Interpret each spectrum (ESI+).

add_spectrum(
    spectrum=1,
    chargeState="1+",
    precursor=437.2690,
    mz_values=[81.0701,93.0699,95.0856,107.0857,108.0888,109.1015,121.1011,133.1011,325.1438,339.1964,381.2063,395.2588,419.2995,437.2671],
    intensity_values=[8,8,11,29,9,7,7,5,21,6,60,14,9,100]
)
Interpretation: Composition C28H37O4+; not identified further. Eluted at 641 s.
Fragment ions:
  437.2671 C28H37O4+ (precursor)
  395.2588 C26H35O3+ (loss of C2H2O)
  381.2063 C24H29O4+ (loss of C4H8)
  339.1964 C22H27O3+ (loss of C6H10O)
  325.1438 C20H21O4+
  121.1011 C9H13+
  109.1015 C8H13+
  107.0857 C8H11+
  95.0856 C7H11+
  93.0699 C7H9+
  81.0701 C6H9+

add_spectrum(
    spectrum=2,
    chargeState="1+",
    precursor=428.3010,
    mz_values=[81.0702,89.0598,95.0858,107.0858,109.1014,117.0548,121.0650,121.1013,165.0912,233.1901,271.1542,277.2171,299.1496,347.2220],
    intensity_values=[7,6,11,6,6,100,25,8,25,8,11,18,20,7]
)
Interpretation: Composition C23H42NO6+; not identified further. Eluted at 641 s.
Fragment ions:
  347.2220 C21H31O4+ (loss of C2H11NO2)
  299.1496 C15H23O6+
  277.2171 C18H29O2+
  271.1542 C14H23O5+
  233.1901 C16H25O+
  165.0912 C10H13O2+
  121.1013 C9H13+
  121.0650 C8H9O+
  117.0548 C5H9O3+
  109.1014 C8H13+
  107.0858 C8H11+
  95.0858 C7H11+
  81.0702 C6H9+

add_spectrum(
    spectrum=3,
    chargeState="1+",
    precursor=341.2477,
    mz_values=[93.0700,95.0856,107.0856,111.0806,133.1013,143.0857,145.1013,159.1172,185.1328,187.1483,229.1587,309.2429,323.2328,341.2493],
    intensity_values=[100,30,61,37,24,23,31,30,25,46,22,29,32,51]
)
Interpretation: Composition C23H33O2+; not identified further. Eluted at 642 s.
Fragment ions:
  341.2493 C23H33O2+ (precursor)
  229.1587 C16H21O+
  187.1483 C14H19+
  185.1328 C14H17+
  159.1172 C12H15+
  143.0857 C11H11+
  111.0806 C7H11O+
  107.0856 C8H11+
  95.0856 C7H11+
  93.0700 C7H9+

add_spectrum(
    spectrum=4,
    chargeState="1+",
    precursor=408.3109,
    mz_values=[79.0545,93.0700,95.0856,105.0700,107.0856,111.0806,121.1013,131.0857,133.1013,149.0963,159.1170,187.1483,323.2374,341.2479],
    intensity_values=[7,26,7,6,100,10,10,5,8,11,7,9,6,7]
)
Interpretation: Composition C24H42NO4+; not identified further. Eluted at 642 s.
Fragment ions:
  341.2479 C23H33O2+ (loss of CH9NO2)
  323.2374 C23H31O+ (loss of CH11NO3)
  187.1483 C14H19+
  159.1170 C12H15+
  149.0963 C10H13O+
  131.0857 C10H11+
  121.1013 C9H13+
  111.0806 C7H11O+
  107.0856 C8H11+
  105.0700 C8H9+
  95.0856 C7H11+
  93.0700 C7H9+
  79.0545 C6H7+

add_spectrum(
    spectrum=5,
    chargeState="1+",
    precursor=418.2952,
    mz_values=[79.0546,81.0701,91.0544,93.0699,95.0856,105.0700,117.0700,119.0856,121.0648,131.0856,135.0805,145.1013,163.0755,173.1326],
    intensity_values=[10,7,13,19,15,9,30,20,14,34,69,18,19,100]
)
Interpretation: C25H40NO4+; most likely C25H36O4 as [M+NH4]+. No structure assigned. Eluted at 648 s.
Fragment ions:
  173.1326 C13H17+
  163.0755 C10H11O2+
  135.0805 C9H11O+
  131.0856 C10H11+
  121.0648 C8H9O+
  119.0856 C9H11+
  117.0700 C9H9+
  105.0700 C8H9+
  95.0856 C7H11+
  93.0699 C7H9+
  91.0544 C7H7+
  81.0701 C6H9+
  79.0546 C6H7+

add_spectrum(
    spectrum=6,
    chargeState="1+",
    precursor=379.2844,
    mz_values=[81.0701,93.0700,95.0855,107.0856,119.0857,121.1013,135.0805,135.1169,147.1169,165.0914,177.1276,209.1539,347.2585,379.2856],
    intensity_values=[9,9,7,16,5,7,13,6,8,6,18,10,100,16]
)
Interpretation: Composition C23H39O4+; not identified further. Eluted at 649 s.
Fragment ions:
  379.2856 C23H39O4+ (precursor)
  347.2585 C22H35O3+ (loss of CH4O)
  209.1539 C13H21O2+
  177.1276 C12H17O+
  165.0914 C10H13O2+
  147.1169 C11H15+
  135.1169 C10H15+
  135.0805 C9H11O+
  121.1013 C9H13+
  119.0857 C9H11+
  107.0856 C8H11+
  95.0855 C7H11+
  93.0700 C7H9+
  81.0701 C6H9+

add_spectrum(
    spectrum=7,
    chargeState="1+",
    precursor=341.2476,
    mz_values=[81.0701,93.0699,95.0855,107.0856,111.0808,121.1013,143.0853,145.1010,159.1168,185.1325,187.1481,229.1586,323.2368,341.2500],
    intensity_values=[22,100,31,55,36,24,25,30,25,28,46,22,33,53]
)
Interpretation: Not annotated. Eluted at 649 s.

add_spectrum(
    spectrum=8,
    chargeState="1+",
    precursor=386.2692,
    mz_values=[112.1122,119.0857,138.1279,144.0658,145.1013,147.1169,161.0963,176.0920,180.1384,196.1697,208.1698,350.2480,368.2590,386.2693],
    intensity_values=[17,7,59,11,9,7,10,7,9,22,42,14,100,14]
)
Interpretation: Composition C24H36NO3+; not identified further. Eluted at 650 s.
Fragment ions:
  386.2693 C24H36NO3+ (precursor)
  368.2590 C24H34NO2+ (loss of H2O)
  350.2480 C24H32NO+ (loss of 2 H2O)
  208.1698 C13H22NO+
  196.1697 C12H22NO+
  180.1384 C11H18NO+
  161.0963 C11H13O+
  147.1169 C11H15+
  144.0658 C6H10NO3+
  138.1279 C9H16N+
  119.0857 C9H11+
  112.1122 C7H14N+

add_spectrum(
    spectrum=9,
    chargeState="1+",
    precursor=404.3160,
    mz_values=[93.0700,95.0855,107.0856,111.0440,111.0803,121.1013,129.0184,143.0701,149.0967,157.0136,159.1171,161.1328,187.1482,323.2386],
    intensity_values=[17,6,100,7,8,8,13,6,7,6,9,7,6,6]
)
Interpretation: Composition C25H42NO3+; not identified further. Eluted at 651 s.
Fragment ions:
  187.1482 C14H19+
  161.1328 C12H17+
  159.1171 C12H15+
  149.0967 C10H13O+
  143.0701 C7H11O3+
  121.1013 C9H13+
  111.0803 C7H11O+
  111.0440 C6H7O2+
  107.0856 C8H11+
  95.0855 C7H11+
  93.0700 C7H9+

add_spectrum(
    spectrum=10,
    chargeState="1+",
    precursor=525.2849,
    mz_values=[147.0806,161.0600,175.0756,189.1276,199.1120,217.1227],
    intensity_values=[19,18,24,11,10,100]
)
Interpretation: Formula C31H40O7 ([M+H]+), rings plus double bonds: 12. No structure assigned. Eluted at 655 s.
Fragment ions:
  217.1227 C14H17O2+
  199.1120 C14H15O+
  189.1276 C13H17O+
  175.0756 C11H11O2+
  161.0600 C10H9O2+
  147.0806 C10H11O+

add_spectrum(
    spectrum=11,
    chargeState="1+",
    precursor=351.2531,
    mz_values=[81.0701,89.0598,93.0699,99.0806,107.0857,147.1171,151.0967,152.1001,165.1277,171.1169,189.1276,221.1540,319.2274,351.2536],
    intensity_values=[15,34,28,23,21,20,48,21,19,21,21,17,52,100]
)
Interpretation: C21H35O4+; most likely C21H34O4 as [M+H]+. No structure assigned. Eluted at 658 s.
Fragment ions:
  351.2536 C21H35O4+ (precursor)
  319.2274 C20H31O3+ (loss of CH4O)
  221.1540 C14H21O2+
  189.1276 C13H17O+
  171.1169 C13H15+
  165.1277 C11H17O+
  151.0967 C6H15O4+
  147.1171 C11H15+
  107.0857 C8H11+
  99.0806 C6H11O+
  93.0699 C7H9+
  81.0701 C6H9+

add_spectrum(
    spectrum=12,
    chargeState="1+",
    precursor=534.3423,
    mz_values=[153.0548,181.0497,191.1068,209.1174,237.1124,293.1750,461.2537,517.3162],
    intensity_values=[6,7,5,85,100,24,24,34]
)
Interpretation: C30H48NO7+; most likely C30H44O7 as [M+NH4]+. No structure assigned. Eluted at 659 s.
Fragment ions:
  517.3162 C30H45O7+ (loss of NH3)
  461.2537 C26H37O7+ (loss of C4H11N)
  293.1750 C17H25O4+
  237.1124 C13H17O4+
  209.1174 C12H17O3+
  191.1068 C12H15O2+
  181.0497 C9H9O4+
  153.0548 C8H9O3+

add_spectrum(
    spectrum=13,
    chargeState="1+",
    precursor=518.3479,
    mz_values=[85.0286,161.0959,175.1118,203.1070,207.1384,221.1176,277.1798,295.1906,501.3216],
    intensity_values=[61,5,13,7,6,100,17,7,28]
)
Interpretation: C30H48NO6+; most likely C30H44O6 as [M+NH4]+. No structure assigned. Eluted at 660 s.
Fragment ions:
  501.3216 C30H45O6+ (loss of NH3)
  295.1906 C17H27O4+
  277.1798 C17H25O3+
  221.1176 C13H17O3+
  207.1384 C13H19O2+
  203.1070 C13H15O2+
  175.1118 C12H15O+
  161.0959 C11H13O+
  85.0286 C4H5O2+

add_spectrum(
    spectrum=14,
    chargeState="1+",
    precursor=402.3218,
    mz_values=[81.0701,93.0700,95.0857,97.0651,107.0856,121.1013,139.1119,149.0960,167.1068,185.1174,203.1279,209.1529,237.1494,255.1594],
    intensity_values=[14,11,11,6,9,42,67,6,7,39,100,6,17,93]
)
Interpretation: C22H44NO5+; most likely C22H40O5 as [M+NH4]+. No structure assigned. Eluted at 663 s.
Fragment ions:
  209.1529 C13H21O2+
  203.1279 C10H19O4+
  185.1174 C10H17O3+
  167.1068 C10H15O2+
  149.0960 C10H13O+
  139.1119 C9H15O+
  121.1013 C9H13+
  107.0856 C8H11+
  97.0651 C6H9O+
  95.0857 C7H11+
  93.0700 C7H9+
  81.0701 C6H9+

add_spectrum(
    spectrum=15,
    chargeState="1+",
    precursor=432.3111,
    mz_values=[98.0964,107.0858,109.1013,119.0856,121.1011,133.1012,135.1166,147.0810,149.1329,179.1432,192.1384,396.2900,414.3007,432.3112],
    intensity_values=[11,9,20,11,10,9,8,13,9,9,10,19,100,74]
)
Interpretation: Composition C26H42NO4+; not identified further. Eluted at 664 s.
Fragment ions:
  432.3112 C26H42NO4+ (precursor)
  414.3007 C26H40NO3+ (loss of H2O)
  396.2900 C26H38NO2+ (loss of 2 H2O)
  192.1384 C12H18NO+
  179.1432 C12H19O+
  149.1329 C11H17+
  147.0810 C10H11O+
  135.1166 C10H15+
  121.1011 C9H13+
  119.0856 C9H11+
  109.1013 C8H13+
  107.0858 C8H11+
  98.0964 C6H12N+

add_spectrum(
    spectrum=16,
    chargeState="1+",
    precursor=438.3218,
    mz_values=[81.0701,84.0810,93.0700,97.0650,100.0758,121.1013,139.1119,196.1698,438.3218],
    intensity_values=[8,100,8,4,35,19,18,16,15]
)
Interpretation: The ion is best explained as C25H44NO5+. Eluted at 668 s.
Fragment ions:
  438.3218 C25H44NO5+ (precursor)
  196.1698 C12H22NO+
  139.1119 C9H15O+
  121.1013 C9H13+
  97.0650 C6H9O+
  93.0700 C7H9+
  81.0701 C6H9+

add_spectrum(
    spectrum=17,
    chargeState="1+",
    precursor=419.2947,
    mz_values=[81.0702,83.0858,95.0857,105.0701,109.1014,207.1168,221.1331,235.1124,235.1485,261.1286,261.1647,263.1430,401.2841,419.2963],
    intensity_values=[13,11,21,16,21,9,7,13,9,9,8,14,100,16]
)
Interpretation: Composition C29H39O2+; not identified further. Eluted at 679 s.
Fragment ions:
  419.2963 C29H39O2+ (precursor)
  401.2841 C29H37O+ (loss of H2O)
  263.1430 C19H19O+
  261.1647 C20H21+
  261.1286 C19H17O+
  235.1485 C18H19+
  235.1124 C17H15O+
  221.1331 C17H17+
  207.1168 C16H15+
  109.1014 C8H13+
  105.0701 C8H9+
  95.0857 C7H11+
  83.0858 C6H11+
  81.0702 C6H9+

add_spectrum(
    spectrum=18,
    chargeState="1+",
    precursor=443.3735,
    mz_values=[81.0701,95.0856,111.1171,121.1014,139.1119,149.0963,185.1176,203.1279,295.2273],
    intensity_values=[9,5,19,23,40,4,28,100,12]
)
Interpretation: C26H51O5+; most likely C26H50O5 as [M+H]+. No structure assigned. Eluted at 684 s.
Fragment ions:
  203.1279 C10H19O4+
  185.1176 C10H17O3+
  149.0963 C10H13O+
  139.1119 C9H15O+
  121.1014 C9H13+
  111.1171 C8H15+
  95.0856 C7H11+
  81.0701 C6H9+

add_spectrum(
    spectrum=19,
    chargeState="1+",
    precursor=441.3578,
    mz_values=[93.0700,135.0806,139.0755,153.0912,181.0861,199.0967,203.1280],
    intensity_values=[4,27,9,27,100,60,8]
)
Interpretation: C26H49O5+; most likely C26H48O5 as [M+H]+. No structure assigned. Eluted at 693 s.
Fragment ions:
  203.1280 C10H19O4+
  199.0967 C10H15O4+
  181.0861 C10H13O3+
  153.0912 C9H13O2+
  139.0755 C8H11O2+
  135.0806 C9H11O+
  93.0700 C7H9+

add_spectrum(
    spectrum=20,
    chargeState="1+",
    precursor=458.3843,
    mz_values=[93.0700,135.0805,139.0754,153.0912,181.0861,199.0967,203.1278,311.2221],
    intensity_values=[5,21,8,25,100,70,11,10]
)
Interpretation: Composition C26H52NO5+; not identified further. Likely class: Fatty Acyls. Eluted at 694 s.
Fragment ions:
  203.1278 C10H19O4+
  199.0967 C10H15O4+
  181.0861 C10H13O3+
  153.0912 C9H13O2+
  139.0754 C8H11O2+
  135.0805 C9H11O+
  93.0700 C7H9+

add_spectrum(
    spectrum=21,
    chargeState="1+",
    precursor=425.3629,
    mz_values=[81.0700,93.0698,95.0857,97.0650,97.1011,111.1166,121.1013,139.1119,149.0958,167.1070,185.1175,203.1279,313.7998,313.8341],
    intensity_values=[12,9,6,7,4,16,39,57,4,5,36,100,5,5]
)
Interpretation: C26H49O4+; most likely C26H48O4 as [M+H]+. No structure assigned. Likely class: Fatty Acyls. Eluted at 695 s.
Fragment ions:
  203.1279 C10H19O4+
  185.1175 C10H17O3+
  167.1070 C10H15O2+
  149.0958 C10H13O+
  139.1119 C9H15O+
  121.1013 C9H13+
  111.1166 C8H15+
  97.1011 C7H13+
  97.0650 C6H9O+
  95.0857 C7H11+
  93.0698 C7H9+
  81.0700 C6H9+

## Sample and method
Source given for the study: Ocean Environmental Samples
Mass spectrometer: Q Exactive
Sample: method: Q Exactive LC-MS
Title: 220420 PlumesBlooms EnvMetabOrbi
Keywords: Ocean
Repository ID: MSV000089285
